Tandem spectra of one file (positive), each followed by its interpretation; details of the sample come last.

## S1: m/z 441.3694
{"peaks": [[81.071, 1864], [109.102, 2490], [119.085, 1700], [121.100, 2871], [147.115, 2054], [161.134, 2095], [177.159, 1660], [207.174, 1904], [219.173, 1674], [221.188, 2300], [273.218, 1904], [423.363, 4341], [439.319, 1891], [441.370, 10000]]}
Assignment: The ion is C30H49O2+. Estimated probability 0.98. RT = 8.3 min.
Peaks:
  441.370: C30H49O2+ (precursor)
  423.363: C30H47O+ (H2O lost)
  273.218: C19H29O+ (C11H20O lost)
  221.188: C15H25O+
  219.173: C15H23O+
  207.174: C14H23O+
  147.115: C11H15+
  121.100: C9H13+
  119.085: C9H11+
  109.102: C8H13+
  81.071: C6H9+

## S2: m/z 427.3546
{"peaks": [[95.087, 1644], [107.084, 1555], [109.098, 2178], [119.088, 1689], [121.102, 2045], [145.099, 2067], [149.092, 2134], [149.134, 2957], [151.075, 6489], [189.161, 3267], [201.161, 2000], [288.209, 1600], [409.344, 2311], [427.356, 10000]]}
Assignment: The ion is C29H47O2+. Estimated probability 0.95. RT = 8.5 min.
Peaks:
  427.356: C29H47O2+ (precursor)
  409.344: C29H45O+ (H2O lost)
  201.161: C15H21+
  189.161: C14H21+
  151.075: C9H11O2+
  145.099: C11H13+
  121.102: C9H13+
  107.084: C8H11+
  95.087: C7H11+

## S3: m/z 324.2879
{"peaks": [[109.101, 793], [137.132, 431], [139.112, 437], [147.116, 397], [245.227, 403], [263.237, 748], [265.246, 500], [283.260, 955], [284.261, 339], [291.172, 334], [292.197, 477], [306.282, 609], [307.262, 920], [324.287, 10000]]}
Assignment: The ion is C20H38NO2+. Estimated probability 0.97. RT = 8.5 min.
Peaks:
  324.287: C20H38NO2+ (precursor)
  307.262: C20H35O2+ (NH3 lost)
  283.260: C18H35O2+ (C2H3N lost)
  263.237: C18H31O+ (C2H7NO lost)
  245.227: C18H29+ (C2H9NO2 lost)
  147.116: C11H15+ (C9H23NO2 lost)
  139.112: C9H15O+ (C11H23NO lost)
  137.132: C10H17+ (C10H21NO2 lost)
  109.101: C8H13+

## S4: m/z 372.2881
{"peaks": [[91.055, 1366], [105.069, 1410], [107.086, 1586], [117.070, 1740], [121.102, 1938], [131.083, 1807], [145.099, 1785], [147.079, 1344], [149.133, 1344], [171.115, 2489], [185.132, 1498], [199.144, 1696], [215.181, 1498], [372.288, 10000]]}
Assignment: The ion is C24H38NO2+. Estimated probability 0.94. RT = 8.6 min.
Peaks:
  372.288: C24H38NO2+ (precursor)
  215.181: C16H23+ (C8H15NO2 lost)
  185.132: C14H17+ (C10H21NO2 lost)
  171.115: C13H15+
  149.133: C11H17+
  147.079: C10H11O+
  131.083: C10H11+
  121.102: C9H13+
  117.070: C9H9+
  107.086: C8H11+
  105.069: C8H9+
  91.055: C7H7+

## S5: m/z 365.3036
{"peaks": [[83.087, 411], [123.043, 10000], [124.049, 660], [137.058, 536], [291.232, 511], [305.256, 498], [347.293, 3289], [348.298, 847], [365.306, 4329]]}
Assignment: Ion C23H41O3+, likely [M+H]+ of C23H40O3; structure open. Estimated probability 0.94. RT = 8.8 min.
Structure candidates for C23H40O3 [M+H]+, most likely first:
  5-[(2R)-2-hydroxyheptadecyl]benzene-1,3-diol, CCCCCCCCCCCCCCCC(O)Cc1cc(O)cc(O)c1 (0.04)
  Hansfordiol A, CC(O)CCCCCCCCCCCCCCCc1cc(O)cc(O)c1 (0.03)
  Hansfordiol C, CCC(O)CCCCCCCCCCCCCCc1cc(O)cc(O)c1 (0.03)
  not listed (0.90)
Peaks:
  365.306: C23H41O3+ (precursor)
  347.293: C23H39O2+ (H2O lost)
  291.232: C19H31O2+ (C4H10O lost)
  137.058: C8H9O2+
  123.043: C7H7O2+
  83.087: C6H11+

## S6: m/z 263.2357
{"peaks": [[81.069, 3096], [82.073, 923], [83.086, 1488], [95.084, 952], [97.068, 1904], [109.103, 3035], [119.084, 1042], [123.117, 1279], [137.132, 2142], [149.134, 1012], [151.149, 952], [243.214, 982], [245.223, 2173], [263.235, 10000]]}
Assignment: The ion is C18H31O+. Possibly formed in the source. Estimated probability 0.99. RT = 9.3 min.
Peaks:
  263.235: C18H31O+ (precursor)
  245.223: C18H29+ (H2O lost)
  151.149: C11H19+ (C7H12O lost)
  137.132: C10H17+ (C8H14O lost)
  123.117: C9H15+ (C9H16O lost)
  119.084: C9H11+ (C9H20O lost)
  95.084: C7H11+ (C11H20O lost)
  83.086: C6H11+ (C12H20O lost)
  81.069: C6H9+ (C12H22O lost)

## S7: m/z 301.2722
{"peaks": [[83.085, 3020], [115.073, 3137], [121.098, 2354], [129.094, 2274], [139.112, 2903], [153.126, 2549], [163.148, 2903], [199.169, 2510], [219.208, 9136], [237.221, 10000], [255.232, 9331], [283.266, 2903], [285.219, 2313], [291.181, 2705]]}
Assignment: Ion C18H37O3+, likely [M+H]+ of C18H36O3; structure open. Class: Fatty Acyls. Estimated probability 0.94. RT = 9.4 min.
Structure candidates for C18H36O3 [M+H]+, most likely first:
  ethyl 10-hydroxyhexadecanoate, CCCCCCC(O)CCCCCCCCC(=O)OCC (0.06)
  ethyl 11-hydroxyhexadecanoate, CCCCCC(O)CCCCCCCCCC(=O)OCC (0.05)
  ethyl 16-hydroxyhexadecanoate, CCOC(=O)CCCCCCCCCCCCCCCO (0.04)
  not listed (0.85)
Peaks:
  255.232: C16H31O2+ (C2H6O lost)
  237.221: C16H29O+ (C2H8O2 lost)
  219.208: C16H27+ (C2H10O3 lost)
  199.169: C12H23O2+ (C6H14O lost)
  163.148: C12H19+ (C6H18O3 lost)
  153.126: C10H17O+ (C8H20O2 lost)
  139.112: C9H15O+ (C9H22O2 lost)
  115.073: C6H11O2+ (C12H26O lost)
  83.085: C6H11+

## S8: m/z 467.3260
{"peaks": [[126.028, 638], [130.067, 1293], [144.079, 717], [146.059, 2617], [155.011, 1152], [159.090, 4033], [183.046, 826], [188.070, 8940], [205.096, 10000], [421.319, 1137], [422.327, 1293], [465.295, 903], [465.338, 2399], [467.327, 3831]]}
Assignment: C29H42N2O3, [M+H]+: FA 18:2 amide of tryptophan or an isomer (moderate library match). Double-bond position and branching are not determined. RT = 9.6 min.
Peaks:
  467.327: C29H43N2O3+ (precursor)
  421.319: C28H41N2O+ (CH2O2 lost)
  205.096: C11H13N2O2+
  188.070: C11H10NO2+
  159.090: C10H11N2+
  146.059: C9H8NO+
  144.079: C10H10N+

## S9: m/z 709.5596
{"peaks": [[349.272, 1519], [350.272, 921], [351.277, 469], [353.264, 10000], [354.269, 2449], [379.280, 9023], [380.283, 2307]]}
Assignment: Unassigned. RT = 9.8 min

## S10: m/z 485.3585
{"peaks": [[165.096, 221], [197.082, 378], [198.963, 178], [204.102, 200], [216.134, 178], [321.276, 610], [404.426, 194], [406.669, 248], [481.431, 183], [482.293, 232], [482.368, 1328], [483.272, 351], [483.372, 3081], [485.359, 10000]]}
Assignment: No confident match or formula. RT = 9.8 min

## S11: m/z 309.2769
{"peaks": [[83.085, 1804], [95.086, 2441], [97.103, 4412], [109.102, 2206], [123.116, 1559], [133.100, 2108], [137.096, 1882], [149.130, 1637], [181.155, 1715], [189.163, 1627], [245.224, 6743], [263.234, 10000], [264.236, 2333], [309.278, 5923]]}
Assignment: Ion C20H37O2+, likely [M+H]+ of C20H36O2; structure open. Class: Fatty Acyls. Estimated probability 0.96. RT = 9.9 min.
Peaks:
  309.278: C20H37O2+ (precursor)
  263.234: C18H31O+ (C2H6O lost)
  245.224: C18H29+ (C2H8O2 lost)
  149.130: C11H17+ (C9H20O2 lost)
  137.096: C9H13O+ (C11H24O lost)
  133.100: C10H13+ (C10H24O2 lost)
  123.116: C9H15+ (C11H22O2 lost)
  109.102: C8H13+
  95.086: C7H11+
  83.085: C6H11+

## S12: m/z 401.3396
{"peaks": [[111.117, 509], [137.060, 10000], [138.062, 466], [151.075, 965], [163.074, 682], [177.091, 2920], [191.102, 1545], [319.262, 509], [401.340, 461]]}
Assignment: The ion is C27H45O2+. Estimated probability 0.99. RT = 10.3 min.
Structure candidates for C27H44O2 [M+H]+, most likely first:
  CC(=CCCC1(C)CCc2cc(O)cc(C)c2O1)CCCC(C)CCCC(C)C (0.30)
  not listed (0.70)
Peaks:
  401.340: C27H45O2+ (precursor)
  319.262: C21H35O2+ (C6H10 lost)
  177.091: C11H13O2+
  163.074: C10H11O2+
  151.075: C9H11O2+
  137.060: C8H9O2+
  111.117: C8H15+

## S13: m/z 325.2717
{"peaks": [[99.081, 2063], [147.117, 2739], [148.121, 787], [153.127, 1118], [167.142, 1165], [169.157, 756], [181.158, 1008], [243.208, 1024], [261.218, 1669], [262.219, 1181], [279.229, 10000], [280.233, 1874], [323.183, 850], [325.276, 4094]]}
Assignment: The ion is C20H37O3+. Estimated probability 1.00. RT = 10.3 min.
Peaks:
  325.276: C20H37O3+ (precursor)
  279.229: C18H31O2+ (C2H6O lost)
  261.218: C18H29O+ (C2H8O2 lost)
  243.208: C18H27+ (C2H10O3 lost)
  181.158: C12H21O+ (C8H16O2 lost)
  169.157: C11H21O+ (C9H16O2 lost)
  167.142: C11H19O+ (C9H18O2 lost)
  153.127: C10H17O+ (C10H20O2 lost)
  147.117: C11H15+ (C9H22O3 lost)
  99.081: C6H11O+

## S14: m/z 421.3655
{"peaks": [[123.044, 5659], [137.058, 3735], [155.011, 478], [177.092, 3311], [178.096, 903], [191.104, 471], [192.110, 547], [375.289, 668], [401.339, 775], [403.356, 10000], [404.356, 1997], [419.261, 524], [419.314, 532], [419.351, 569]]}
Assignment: Ion C27H49O3+, likely [M+H]+ of C27H48O3; structure open. Estimated probability 0.93. RT = 10.5 min.
Peaks:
  403.356: C27H47O2+ (H2O lost)
  191.104: C12H15O2+
  177.092: C11H13O2+
  137.058: C8H9O2+
  123.044: C7H7O2+

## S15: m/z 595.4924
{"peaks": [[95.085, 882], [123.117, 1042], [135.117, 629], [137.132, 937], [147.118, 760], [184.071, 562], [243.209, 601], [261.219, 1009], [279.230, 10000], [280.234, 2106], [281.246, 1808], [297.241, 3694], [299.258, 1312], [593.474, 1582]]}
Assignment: Level 3: related to *OC1CCC2(C)C(C1)CC(O)C1C2CC(O)C2(C)C(C(C)CCC(=O)O)CCC12 with * = one 18:2 acyl chain, with -C6H4 (-76.0313 Da). So [M+H]+ of C36H66O6. The formula is firmer than the structure. RT = 10.8 min.
Peaks:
  297.241: C18H33O3+
  279.230: C18H31O2+
  261.219: C18H29O+
  243.209: C18H27+
  147.118: C11H15+
  137.132: C10H17+
  135.117: C10H15+
  123.117: C9H15+

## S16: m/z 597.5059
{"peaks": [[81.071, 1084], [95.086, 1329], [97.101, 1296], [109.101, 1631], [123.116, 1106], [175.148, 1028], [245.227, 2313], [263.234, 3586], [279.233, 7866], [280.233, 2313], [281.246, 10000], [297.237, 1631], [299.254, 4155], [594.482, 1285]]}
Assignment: The ion is C36H69O6+. Class: Fatty Acyls. Estimated probability 0.98. RT = 10.9 min.
Peaks:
  299.254: C18H35O3+
  281.246: C18H33O2+
  279.233: C18H31O2+
  263.234: C18H31O+
  245.227: C18H29+
  175.148: C13H19+
  123.116: C9H15+
  109.101: C8H13+
  97.101: C7H13+
  95.086: C7H11+

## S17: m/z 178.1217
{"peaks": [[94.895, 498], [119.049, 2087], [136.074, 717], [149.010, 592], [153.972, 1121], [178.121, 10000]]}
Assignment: Ion C11H16NO+, likely [M+H]+ of C11H15NO; structure open. Estimated probability 0.98. RT = 11.4 min.
Structure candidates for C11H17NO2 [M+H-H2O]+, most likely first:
  Deterenol, CC(C)NCC(O)c1ccc(O)cc1 (0.11)
  not listed (0.89)
Peaks:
  178.121: C11H16NO+ (precursor)
  136.074: C8H10NO+ (C3H6 lost)
  119.049: C8H7O+ (C3H9N lost)

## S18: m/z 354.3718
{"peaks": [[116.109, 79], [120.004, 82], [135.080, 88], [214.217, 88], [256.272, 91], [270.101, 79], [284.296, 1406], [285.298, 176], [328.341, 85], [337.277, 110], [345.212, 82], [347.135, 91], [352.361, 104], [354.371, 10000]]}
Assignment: Ion C23H48NO+, likely [M+H]+ of C23H47NO; structure open. Estimated probability 0.94. RT = 12.1 min.
Peaks:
  354.371: C23H48NO+ (precursor)
  284.296: C18H38NO+ (C5H10 lost)
  214.217: C13H28NO+ (C10H20 lost)

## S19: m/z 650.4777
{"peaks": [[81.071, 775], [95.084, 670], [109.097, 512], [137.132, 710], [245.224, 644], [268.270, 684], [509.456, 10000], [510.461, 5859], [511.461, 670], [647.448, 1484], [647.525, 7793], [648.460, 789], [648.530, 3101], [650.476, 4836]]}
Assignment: The ion is C34H69NO8P+. Estimated probability 1.00. RT = 12.4 min.
Peaks:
  650.476: C34H69NO8P+ (precursor)
  509.456: C32H61O4+ (C2H8NO4P lost)
  245.224: C18H29+
  137.132: C10H17+
  95.084: C7H11+
  81.071: C6H9+

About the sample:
Organism: Mus musculus
Acquired on: maXis
Study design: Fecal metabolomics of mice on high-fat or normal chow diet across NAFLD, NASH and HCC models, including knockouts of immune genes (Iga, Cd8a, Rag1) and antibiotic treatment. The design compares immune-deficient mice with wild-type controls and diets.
Time: 2 months
Strain: C57Bl/6
Extract: ethanol-water (9:1)
Material: feces
Antibiotics: none
Treatment: normal chow diet
Method: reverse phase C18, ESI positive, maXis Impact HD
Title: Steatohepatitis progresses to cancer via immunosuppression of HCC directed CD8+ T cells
